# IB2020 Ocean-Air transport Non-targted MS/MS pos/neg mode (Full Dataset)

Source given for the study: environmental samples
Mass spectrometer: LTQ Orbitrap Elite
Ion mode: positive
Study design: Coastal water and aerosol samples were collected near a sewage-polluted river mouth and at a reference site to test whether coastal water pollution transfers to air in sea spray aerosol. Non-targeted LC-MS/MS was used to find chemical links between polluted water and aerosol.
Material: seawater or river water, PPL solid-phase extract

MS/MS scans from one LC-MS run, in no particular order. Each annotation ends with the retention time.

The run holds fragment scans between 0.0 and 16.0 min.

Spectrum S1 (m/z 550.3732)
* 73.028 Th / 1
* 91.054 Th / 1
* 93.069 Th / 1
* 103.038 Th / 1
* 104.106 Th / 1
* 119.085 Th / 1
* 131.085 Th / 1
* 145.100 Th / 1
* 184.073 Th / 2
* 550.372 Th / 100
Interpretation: The ion is best explained as C31H52NO7+. RT 8.9 min.
Peaks:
- 550.372: C31H52NO7+ precursor
- 184.073: C9H12O4+•
- 145.100: C11H13+
- 131.085: C10H11+
- 119.085: C9H11+
- 104.106: C5H14NO+
- 103.038: C4H7O3+
- 93.069: C7H9+
- 91.054: C7H7+
- 73.028: C3H5O2+

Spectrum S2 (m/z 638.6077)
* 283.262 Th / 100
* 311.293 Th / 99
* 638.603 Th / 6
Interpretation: The ion is C40H80NO4+. RT 13.9 min.
Peaks:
- 638.603: C40H80NO4+ precursor
- 311.293: C20H39O2+
- 283.262: C18H35O2+

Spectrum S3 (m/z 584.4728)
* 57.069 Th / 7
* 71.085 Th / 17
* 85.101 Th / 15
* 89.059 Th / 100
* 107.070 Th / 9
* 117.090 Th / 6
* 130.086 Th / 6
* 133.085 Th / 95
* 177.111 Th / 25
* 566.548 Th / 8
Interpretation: The ion is C30H66NO9+. Class: Organooxygen compounds. RT 10.7 min.
Peaks:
- 177.111: C8H17O4+
- 133.085: C6H13O3+
- 117.090: C6H13O2+
- 107.070: C4H11O3+
- 89.059: C4H9O2+
- 85.101: C6H13+
- 71.085: C5H11+
- 57.069: C4H9+

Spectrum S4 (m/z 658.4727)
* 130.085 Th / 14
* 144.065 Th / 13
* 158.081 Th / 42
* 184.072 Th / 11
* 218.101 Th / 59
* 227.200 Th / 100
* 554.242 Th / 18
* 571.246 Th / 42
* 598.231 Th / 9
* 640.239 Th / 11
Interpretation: The ion is C32H68NO12+. RT 9.8 min.
Peaks:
- 227.200: C14H27O2+
- 218.101: C9H16NO5+
- 184.072: C9H12O4+•
- 158.081: C7H12NO3+

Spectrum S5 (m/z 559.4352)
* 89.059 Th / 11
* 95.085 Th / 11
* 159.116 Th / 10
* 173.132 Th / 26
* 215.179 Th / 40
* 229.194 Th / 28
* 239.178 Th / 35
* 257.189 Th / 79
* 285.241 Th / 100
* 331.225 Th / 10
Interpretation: The ion is C35H59O5+. RT 11.0 min.
Peaks:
- 331.225: C21H31O3+
- 285.241: C17H33O3+
- 257.189: C18H25O+
- 239.178: C18H23+
- 229.194: C17H25+
- 215.179: C16H23+
- 173.132: C13H17+
- 159.116: C12H15+
- 95.085: C7H11+

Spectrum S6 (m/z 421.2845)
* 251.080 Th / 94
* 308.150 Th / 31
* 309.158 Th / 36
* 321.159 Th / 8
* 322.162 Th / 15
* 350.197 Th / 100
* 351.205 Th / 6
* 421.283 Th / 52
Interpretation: C27H37N2O2+; most likely C27H36N2O2 as [M+H]+. No structure assigned. RT 11.8 min.
Possible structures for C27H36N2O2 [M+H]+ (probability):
- CCCCCCCCNc1ccc(NCCCCC)c2c1C(=O)c1ccccc1C2=O (in silico) (0.14)
- 1-(2-ethylhexylamino)-4-(pentylamino)anthracene-9,10-dione, CCCCCNc1ccc(NCC(CC)CCCC)c2c1C(=O)c1ccccc1C2=O (0.06)
- CCCCC(CC)CNc1ccc(NCCC(C)C)c2c1C(=O)c1ccccc1C2=O (0.04)
- not listed (0.76)
Peaks:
- 421.283: C27H37N2O2+ precursor
- 351.205: C22H27N2O2+ loss of C5H10
- 350.197: C22H26N2O2+•
- 321.159: C20H21N2O2+
- 309.158: C19H21N2O2+
- 308.150: C19H20N2O2+•
- 251.080: C15H11N2O2+

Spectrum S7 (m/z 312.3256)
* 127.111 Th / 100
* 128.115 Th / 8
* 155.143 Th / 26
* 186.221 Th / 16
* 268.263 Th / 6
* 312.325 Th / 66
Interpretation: The ion is C20H42NO+. RT 8.4 min.
Peaks:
- 312.325: C20H42NO+ precursor
- 268.263: C17H34NO+ loss of C3H8
- 186.221: C12H28N+
- 155.143: C10H19O+
- 127.111: C8H15O+

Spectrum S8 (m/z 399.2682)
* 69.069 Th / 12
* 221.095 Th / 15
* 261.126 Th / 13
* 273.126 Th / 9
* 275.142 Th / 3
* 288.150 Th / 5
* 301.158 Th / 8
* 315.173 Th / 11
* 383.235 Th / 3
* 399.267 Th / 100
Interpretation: The ion is best explained as C29H35O+. RT 11.3 min.
Peaks:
- 399.267: C29H35O+ precursor
- 383.235: C28H31O+ loss of CH4
- 315.173: C23H23O+ loss of C6H12
- 301.158: C22H21O+ loss of C7H14
- 288.150: C21H20O+•
- 275.142: C20H19O+
- 273.126: C20H17O+
- 261.126: C19H17O+
- 221.095: C16H13O+
- 69.069: C5H9+

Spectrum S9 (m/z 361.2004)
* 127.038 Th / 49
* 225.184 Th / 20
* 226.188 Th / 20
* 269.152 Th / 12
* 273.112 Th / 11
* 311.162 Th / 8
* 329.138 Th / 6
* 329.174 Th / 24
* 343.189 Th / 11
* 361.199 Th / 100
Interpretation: The ion is C21H29O5+. RT 7.5 min.
Peaks:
- 361.199: C21H29O5+ precursor
- 343.189: C21H27O4+ loss of H2O
- 329.174: C20H25O4+ loss of CH4O
- 311.162: C20H23O3+ loss of CH6O2
- 273.112: C16H17O4+ loss of C5H12O
- 269.152: C18H21O2+ loss of C3H8O3
- 225.184: C14H25O2+
- 127.038: C6H7O3+

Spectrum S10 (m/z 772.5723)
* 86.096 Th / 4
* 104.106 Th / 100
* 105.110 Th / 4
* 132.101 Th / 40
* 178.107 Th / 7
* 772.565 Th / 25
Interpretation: DGCC 36:6, C46H77NO8, [M+H]+ (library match). RT 11.4 min.
Peaks:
- 772.565: C46H78NO8+ precursor
- 178.107: C7H16NO4+
- 132.101: C6H14NO2+
- 104.106: C5H14NO+

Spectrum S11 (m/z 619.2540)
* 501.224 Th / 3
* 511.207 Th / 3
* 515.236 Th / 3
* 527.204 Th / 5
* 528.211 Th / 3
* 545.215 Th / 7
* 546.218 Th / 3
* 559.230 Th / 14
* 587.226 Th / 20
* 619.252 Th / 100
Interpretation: C36H35N4O6+; most likely C36H34N4O6 as [M+H]+. No structure assigned. Class: Tetrapyrroles and derivatives. RT 10.7 min.
Possible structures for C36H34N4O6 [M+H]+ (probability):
- C=CC1=C(C)C2=NC1=CC1=NC(=CC3=NC4=C(C5=NC(=C2)C(C)=C5CCC(=O)OC)C(C(=O)OC)OC(=O)C4=C3C)C(CC)=C1C (in silico) (0.09)
- C=Cc1c(C)c2cc3nc(cc4[nH]c(cc5nc(cc1[nH]2)C(C)=C5CC)cc4C(=O)O)C1(C)C3=CC=C(C(=O)OC)C1C(=O)OC (in silico) (0.03)
- not listed (0.88)
Peaks:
- 619.252: C36H35N4O6+ precursor
- 587.226: C35H31N4O5+ loss of CH4O
- 559.230: C34H31N4O4+ loss of C2H4O2
- 545.215: C33H29N4O4+ loss of C3H6O2
- 528.211: C30H30N3O6+ loss of C6H5N
- 527.204: C33H27N4O3+ loss of C3H8O3
- 511.207: C30H29N3O5+•

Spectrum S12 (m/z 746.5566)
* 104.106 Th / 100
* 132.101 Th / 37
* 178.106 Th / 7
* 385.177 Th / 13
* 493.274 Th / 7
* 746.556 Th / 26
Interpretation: C44H76NO8+; most likely C44H75NO8 as [M+H]+. No structure assigned. RT 11.4 min.
Peaks:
- 746.556: C44H76NO8+ precursor
- 178.106: C7H16NO4+
- 132.101: C6H14NO2+
- 104.106: C5H14NO+

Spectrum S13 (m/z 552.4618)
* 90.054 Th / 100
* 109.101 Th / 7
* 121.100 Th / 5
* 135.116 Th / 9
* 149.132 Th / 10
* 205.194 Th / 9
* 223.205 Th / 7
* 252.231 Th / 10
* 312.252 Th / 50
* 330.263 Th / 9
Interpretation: The ion is C33H62NO5+. RT 12.6 min.
Peaks:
- 330.263: C18H36NO4+
- 312.252: C18H34NO3+
- 252.231: C16H30NO+
- 223.205: C15H27O+
- 205.194: C15H25+
- 149.132: C11H17+
- 135.116: C10H15+
- 121.100: C9H13+
- 109.101: C8H13+
- 90.054: C3H8NO2+

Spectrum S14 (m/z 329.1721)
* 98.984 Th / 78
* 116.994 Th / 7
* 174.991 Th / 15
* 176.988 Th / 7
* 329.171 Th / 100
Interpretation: The ion is C18H26NaO4+. This ion alone may not settle the call. RT 8.1 min.

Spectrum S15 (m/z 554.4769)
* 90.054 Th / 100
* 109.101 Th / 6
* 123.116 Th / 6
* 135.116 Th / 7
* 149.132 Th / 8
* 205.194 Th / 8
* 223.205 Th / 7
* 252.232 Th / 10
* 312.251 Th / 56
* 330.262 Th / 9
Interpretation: C33H64NO5+; most likely C33H63NO5 as [M+H]+. No structure assigned. Class: Carboxylic acids and derivatives. RT 13.2 min.
Possible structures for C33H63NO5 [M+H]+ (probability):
- COC(=O)CNC(=O)CC(CCCCCCCCCC(C)C)OC(=O)CCCCCCCCCCCC(C)C (in silico) (0.21)
- not listed (0.79)
Peaks:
- 330.262: C18H36NO4+
- 312.251: C18H34NO3+
- 252.232: C16H30NO+
- 223.205: C15H27O+
- 205.194: C15H25+
- 149.132: C11H17+
- 135.116: C10H15+
- 123.116: C9H15+
- 109.101: C8H13+
- 90.054: C3H8NO2+

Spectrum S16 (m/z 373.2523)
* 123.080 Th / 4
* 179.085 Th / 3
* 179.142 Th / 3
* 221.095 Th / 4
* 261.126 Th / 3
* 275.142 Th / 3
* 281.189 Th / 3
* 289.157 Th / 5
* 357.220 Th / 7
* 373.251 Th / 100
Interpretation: Tentative composition C27H33O+. Possibly formed in the source. RT 11.1 min.
Peaks:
- 373.251: C27H33O+ precursor
- 357.220: C26H29O+ loss of CH4
- 289.157: C21H21O+ loss of C6H12
- 281.189: C20H25O+ loss of C7H8
- 275.142: C20H19O+ loss of C7H14
- 261.126: C19H17O+
- 221.095: C16H13O+
- 179.142: C12H19O+
- 179.085: C14H11+
- 123.080: C8H11O+

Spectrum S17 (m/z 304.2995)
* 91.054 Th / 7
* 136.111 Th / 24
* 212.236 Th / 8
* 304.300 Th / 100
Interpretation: C21H38N+; most likely C21H38N as [M]+. No structure assigned. Class: Benzene and substituted derivatives. RT 8.6 min.
Possible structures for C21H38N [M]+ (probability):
- Benzododecinium, CCCCCCCCCCCC[N+](C)(C)Cc1ccccc1 (0.30)
- benzyl-dodecan-2-yl-dimethylazanium, CCCCCCCCCCC(C)[N+](C)(C)Cc1ccccc1 (0.05)
- not listed (0.65)
Peaks:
- 304.300: C21H38N+ precursor
- 212.236: C14H30N+ loss of C7H8
- 136.111: C9H14N+
- 91.054: C7H7+

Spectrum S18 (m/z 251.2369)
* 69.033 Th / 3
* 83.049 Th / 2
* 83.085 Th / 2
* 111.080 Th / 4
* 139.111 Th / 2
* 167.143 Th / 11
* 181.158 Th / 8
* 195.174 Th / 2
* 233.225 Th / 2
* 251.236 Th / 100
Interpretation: C17H31O+; most likely C17H30O as [M+H]+. No structure assigned. RT 10.6 min.
Possible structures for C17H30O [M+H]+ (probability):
- 5,5-dimethyl-3-nonylcyclohex-2-en-1-one, CCCCCCCCCC1=CC(=O)CC(C)(C)C1 (0.10)
- not listed (0.90)
Peaks:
- 251.236: C17H31O+ precursor
- 233.225: C17H29+ loss of H2O
- 195.174: C13H23O+ loss of C4H8
- 181.158: C12H21O+ loss of C5H10
- 167.143: C11H19O+ loss of C6H12
- 139.111: C9H15O+
- 111.080: C7H11O+
- 83.085: C6H11+
- 83.049: C5H7O+
- 69.033: C4H5O+

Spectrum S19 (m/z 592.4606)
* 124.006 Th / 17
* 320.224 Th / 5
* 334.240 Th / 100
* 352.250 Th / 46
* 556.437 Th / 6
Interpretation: C32H66NO6S+; most likely C32H65NO6S as [M+H]+. No structure assigned. RT 13.6 min.
Possible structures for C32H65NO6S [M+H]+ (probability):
- CC(C)CCCCCCCCCCCC(O)C(CS(=O)(=O)O)NC(=O)C(O)CCCCCCCCCCC(C)C (0.23)
- CCCCCCCCCCCCCCC(O)C(CS(=O)(=O)O)NC(=O)C(O)CCCCCCCCCCCCC (0.03)
- not listed (0.74)
Peaks:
- 556.437: C32H62NO4S+ loss of 2 H2O
- 352.250: C17H38NO4S+
- 334.240: C17H36NO3S+
- 320.224: C16H34NO3S+
- 124.006: C2H6NO3S+

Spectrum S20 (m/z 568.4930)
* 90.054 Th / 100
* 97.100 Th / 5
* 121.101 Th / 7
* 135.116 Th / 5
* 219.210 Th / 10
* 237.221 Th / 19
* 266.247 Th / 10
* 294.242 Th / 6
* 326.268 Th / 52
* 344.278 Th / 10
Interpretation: The ion is C34H66NO5+. RT 13.9 min.
Peaks:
- 344.278: C19H38NO4+
- 326.268: C19H36NO3+
- 294.242: C18H32NO2+
- 266.247: C17H32NO+
- 237.221: C16H29O+
- 219.210: C16H27+
- 135.116: C10H15+
- 121.101: C9H13+
- 97.100: C7H13+
- 90.054: C3H8NO2+

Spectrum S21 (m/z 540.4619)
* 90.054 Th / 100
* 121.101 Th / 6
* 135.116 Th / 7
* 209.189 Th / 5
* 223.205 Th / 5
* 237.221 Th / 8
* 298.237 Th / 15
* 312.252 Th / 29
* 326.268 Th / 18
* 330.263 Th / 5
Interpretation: The ion is C32H62NO5+. RT 12.8 min.
Peaks:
- 330.263: C18H36NO4+
- 326.268: C19H36NO3+
- 312.252: C18H34NO3+
- 298.237: C17H32NO3+
- 237.221: C16H29O+
- 223.205: C15H27O+
- 209.189: C14H25O+
- 135.116: C10H15+
- 121.101: C9H13+
- 90.054: C3H8NO2+

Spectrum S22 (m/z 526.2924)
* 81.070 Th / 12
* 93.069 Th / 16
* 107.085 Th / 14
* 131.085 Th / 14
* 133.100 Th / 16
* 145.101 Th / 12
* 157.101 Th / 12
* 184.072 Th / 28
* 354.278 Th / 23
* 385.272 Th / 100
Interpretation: The ion is C27H45NO7P+. RT 9.0 min.
Peaks:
- 385.272: C25H37O3+
- 354.278: C24H36NO+
- 184.072: C5H15NO4P+
- 157.101: C12H13+
- 145.101: C11H13+
- 133.100: C10H13+
- 131.085: C10H11+
- 107.085: C8H11+
- 93.069: C7H9+
- 81.070: C6H9+
